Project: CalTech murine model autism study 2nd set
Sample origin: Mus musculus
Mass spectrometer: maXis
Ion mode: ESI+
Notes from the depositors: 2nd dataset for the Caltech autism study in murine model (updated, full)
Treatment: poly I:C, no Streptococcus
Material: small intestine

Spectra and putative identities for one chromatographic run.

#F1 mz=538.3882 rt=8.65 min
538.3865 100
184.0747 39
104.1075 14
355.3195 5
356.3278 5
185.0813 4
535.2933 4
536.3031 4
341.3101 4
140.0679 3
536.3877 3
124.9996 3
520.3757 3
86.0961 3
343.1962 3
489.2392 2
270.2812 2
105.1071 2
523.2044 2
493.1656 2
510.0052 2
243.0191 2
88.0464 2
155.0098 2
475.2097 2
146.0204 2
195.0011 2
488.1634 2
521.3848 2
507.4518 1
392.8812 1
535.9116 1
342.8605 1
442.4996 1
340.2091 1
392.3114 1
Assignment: Lipid: LPC 19:0 (C27H56NO7P, [M+H]+).
Assigned peaks: 538.3865 precursor | 520.3757 C27H55NO6P+ (H2O lost) | 355.3195 C22H43O3+ | 185.0813 C9H13O4+ | 155.0098 C3H8O5P+ | 124.9996 C2H6O4P+ | 104.1075 C5H14NO+ | 86.0961 C5H12N+

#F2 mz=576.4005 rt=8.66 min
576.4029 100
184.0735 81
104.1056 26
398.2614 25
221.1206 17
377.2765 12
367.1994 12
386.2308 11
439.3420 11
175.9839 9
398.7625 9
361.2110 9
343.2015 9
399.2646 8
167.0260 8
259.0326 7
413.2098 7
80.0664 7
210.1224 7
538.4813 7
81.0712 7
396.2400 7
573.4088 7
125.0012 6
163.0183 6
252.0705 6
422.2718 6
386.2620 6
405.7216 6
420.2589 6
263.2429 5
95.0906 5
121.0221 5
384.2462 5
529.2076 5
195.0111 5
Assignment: Fragments are those of a lysophosphatidylcholine. Mass fits LPC 22:2, C30H58NO7P, as [M+H]+. Double-bond position and branching are not determined.
Assigned peaks: 576.4029 precursor | 386.2308 C16H37NO7P+ | 221.1206 C16H15N+• | 184.0735 C5H15NO4P+

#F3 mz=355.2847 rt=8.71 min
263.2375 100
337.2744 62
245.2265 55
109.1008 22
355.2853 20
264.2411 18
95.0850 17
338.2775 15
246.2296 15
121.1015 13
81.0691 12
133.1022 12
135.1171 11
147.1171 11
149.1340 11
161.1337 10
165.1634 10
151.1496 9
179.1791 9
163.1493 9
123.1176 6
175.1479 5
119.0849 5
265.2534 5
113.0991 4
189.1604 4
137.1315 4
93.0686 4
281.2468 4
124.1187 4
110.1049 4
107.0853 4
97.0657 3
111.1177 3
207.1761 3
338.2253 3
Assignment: Lipid MG 18:2 (C21H38O4, [M+H]+), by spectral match. The chain is known only by its carbons and double bonds.
Assigned peaks: 355.2853 precursor | 337.2744 C21H37O3+ (H2O lost) | 281.2468 C18H33O2+ (C3H6O2 lost) | 265.2534 C18H33O+ (C3H6O3 lost) | 263.2375 C18H31O+ (C3H8O3 lost) | 245.2265 C18H29+ | 179.1791 C13H23+ | 175.1479 C13H19+ | 165.1634 C12H21+ | 147.1171 C11H15+ | 135.1171 C10H15+ | 133.1022 C10H13+ | 123.1176 C9H15+ | 121.1015 C9H13+ | 119.0849 C9H11+ | 111.1177 C8H15+ | 109.1008 C8H13+ | 107.0853 C8H11+ | 97.0657 C6H9O+ | 95.0850 C7H11+ | 81.0691 C6H9+

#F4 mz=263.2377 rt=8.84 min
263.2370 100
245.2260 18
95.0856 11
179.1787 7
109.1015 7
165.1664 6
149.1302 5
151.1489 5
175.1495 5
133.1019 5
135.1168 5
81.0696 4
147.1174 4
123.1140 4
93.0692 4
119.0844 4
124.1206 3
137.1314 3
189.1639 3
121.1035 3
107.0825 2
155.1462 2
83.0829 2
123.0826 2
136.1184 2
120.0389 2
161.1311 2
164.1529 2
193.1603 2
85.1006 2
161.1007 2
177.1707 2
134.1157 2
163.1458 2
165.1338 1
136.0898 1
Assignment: The ion is C18H31O+. Class: Fatty Acyls. Possibly formed in the source. Confidence 1.00.
Assigned peaks: 263.2370 precursor | 245.2260 C18H29+ (H2O lost) | 189.1639 C14H21+ (C4H10O lost) | 179.1787 C13H23+ (C5H8O lost) | 151.1489 C11H19+ | 147.1174 C11H15+ | 135.1168 C10H15+ | 133.1019 C10H13+ | 109.1015 C8H13+ | 95.0856 C7H11+ | 93.0692 C7H9+ | 85.1006 C6H13+ | 81.0696 C6H9+

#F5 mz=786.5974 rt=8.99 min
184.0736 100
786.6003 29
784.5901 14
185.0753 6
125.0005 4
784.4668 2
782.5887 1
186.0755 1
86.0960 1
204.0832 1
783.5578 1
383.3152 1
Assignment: The ion is C44H85NO8P+. Class: Glycerophospholipids. Confidence 1.00.
Assigned peaks: 786.6003 precursor | 184.0736 C5H15NO4P+ | 125.0005 C2H6O4P+

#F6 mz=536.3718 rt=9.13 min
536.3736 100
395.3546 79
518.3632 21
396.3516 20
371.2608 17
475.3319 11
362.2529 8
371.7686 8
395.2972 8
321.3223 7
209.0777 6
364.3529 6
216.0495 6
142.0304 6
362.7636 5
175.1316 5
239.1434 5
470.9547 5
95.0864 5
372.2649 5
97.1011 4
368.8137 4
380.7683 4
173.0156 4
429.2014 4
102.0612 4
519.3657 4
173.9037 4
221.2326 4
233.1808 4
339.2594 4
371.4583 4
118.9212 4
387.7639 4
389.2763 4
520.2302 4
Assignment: LPE 22:1, C27H54NO7P, [M+H]+; lysophosphatidylethanolamine by its class-specific fragments.
Assigned peaks: 536.3736 precursor | 239.1434 C17H19O+ | 97.1011 C7H13+ | 95.0864 C7H11+

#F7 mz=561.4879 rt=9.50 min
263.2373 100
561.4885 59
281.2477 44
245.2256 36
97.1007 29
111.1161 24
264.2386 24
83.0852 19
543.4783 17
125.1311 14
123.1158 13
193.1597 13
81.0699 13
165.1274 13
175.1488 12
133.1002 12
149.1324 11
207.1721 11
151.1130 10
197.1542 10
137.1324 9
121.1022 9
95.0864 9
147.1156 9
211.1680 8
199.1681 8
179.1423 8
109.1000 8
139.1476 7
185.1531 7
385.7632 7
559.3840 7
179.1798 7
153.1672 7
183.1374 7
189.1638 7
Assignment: The ion is C36H65O4+. Class: Fatty Acyls. Confidence 1.00.
Assigned peaks: 561.4885 precursor | 543.4783 C36H63O3+ (H2O lost) | 281.2477 C18H33O2+ | 263.2373 C18H31O+ | 245.2256 C18H29+ | 197.1542 C12H21O2+ | 193.1597 C13H21O+ | 189.1638 C14H21+ | 185.1531 C11H21O2+ | 183.1374 C11H19O2+ | 179.1798 C13H23+ | 179.1423 C12H19O+ | 175.1488 C13H19+ | 165.1274 C11H17O+ | 149.1324 C11H17+ | 139.1476 C10H19+ | 137.1324 C10H17+ | 121.1022 C9H13+ | 111.1161 C8H15+ | 97.1007 C7H13+ | 95.0864 C7H11+ | 83.0852 C6H11+ | 81.0699 C6H9+

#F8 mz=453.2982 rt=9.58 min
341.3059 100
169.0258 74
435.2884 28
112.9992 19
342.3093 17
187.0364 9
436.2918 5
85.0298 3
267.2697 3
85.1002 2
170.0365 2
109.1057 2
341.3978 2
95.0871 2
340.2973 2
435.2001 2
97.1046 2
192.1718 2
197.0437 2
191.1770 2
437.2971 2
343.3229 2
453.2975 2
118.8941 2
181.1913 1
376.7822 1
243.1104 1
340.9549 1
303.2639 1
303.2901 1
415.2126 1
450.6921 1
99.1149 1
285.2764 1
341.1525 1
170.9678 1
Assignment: Likely formula C22H45O7P ([M+H]+, ion C22H46O7P+). Class: Glycerophospholipids. Confidence 0.96.
Structure candidates for C22H45O7P [M+H]+, most likely first: 0.54 CCCCCCCCCCCCCCCCCC(=O)OCC(O)COP(=O)(O)OC | 0.03 CCCCCCCCCCCCCCCCCC(=O)OC(CO)COP(=O)(O)OC (in silico) | 0.43 other
Assigned peaks: 453.2975 precursor | 435.2884 C22H44O6P+ (H2O lost) | 341.3059 C21H41O3+ | 187.0364 C4H12O6P+ | 169.0258 C4H10O5P+ | 112.9992 CH6O4P+

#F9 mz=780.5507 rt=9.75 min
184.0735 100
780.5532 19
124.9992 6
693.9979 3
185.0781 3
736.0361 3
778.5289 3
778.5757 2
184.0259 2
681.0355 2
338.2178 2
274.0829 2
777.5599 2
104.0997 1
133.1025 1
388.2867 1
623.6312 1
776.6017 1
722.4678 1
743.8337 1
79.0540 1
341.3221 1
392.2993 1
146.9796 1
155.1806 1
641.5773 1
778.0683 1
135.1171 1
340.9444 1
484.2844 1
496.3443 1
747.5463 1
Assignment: The ion is C42H80NNaO8P+. Class: Glycerophospholipids. Another ion of the same compound would help confirm this. Confidence 0.96.

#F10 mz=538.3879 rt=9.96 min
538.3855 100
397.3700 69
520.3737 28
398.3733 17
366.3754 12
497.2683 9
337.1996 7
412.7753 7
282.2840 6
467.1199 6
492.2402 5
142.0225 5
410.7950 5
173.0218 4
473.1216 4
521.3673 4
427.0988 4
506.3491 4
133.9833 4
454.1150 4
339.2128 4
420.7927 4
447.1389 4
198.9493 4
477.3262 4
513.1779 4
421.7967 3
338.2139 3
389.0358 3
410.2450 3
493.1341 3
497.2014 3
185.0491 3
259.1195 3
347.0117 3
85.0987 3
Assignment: [M+H]+ of LPE 22:0, C27H56NO7P (rule-based lipid annotation). Branching and the place of the chain on the backbone are not determined.
Assigned peaks: 538.3855 precursor | 173.0218 C3H10O6P+

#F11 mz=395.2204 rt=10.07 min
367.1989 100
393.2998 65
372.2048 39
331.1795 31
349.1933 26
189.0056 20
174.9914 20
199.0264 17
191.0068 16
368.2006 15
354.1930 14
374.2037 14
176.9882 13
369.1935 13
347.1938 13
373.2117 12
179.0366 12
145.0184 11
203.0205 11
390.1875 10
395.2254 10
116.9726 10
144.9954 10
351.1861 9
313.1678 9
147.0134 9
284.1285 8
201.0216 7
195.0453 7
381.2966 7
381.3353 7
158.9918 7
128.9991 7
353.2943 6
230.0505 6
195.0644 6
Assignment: No confident match or formula.

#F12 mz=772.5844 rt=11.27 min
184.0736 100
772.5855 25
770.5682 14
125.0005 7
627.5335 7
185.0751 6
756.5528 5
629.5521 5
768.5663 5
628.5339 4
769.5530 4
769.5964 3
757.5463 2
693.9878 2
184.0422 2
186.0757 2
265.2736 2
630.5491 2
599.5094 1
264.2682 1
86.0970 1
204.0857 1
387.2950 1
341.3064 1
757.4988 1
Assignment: The ion is C43H83NO8P+. Confidence 0.99.
Assigned peaks: 772.5855 precursor | 756.5528 C42H79NO8P+ (CH4 lost) | 629.5521 C41H73O4+ | 627.5335 C41H71O4+ | 184.0736 C5H15NO4P+ | 125.0005 C2H6O4P+
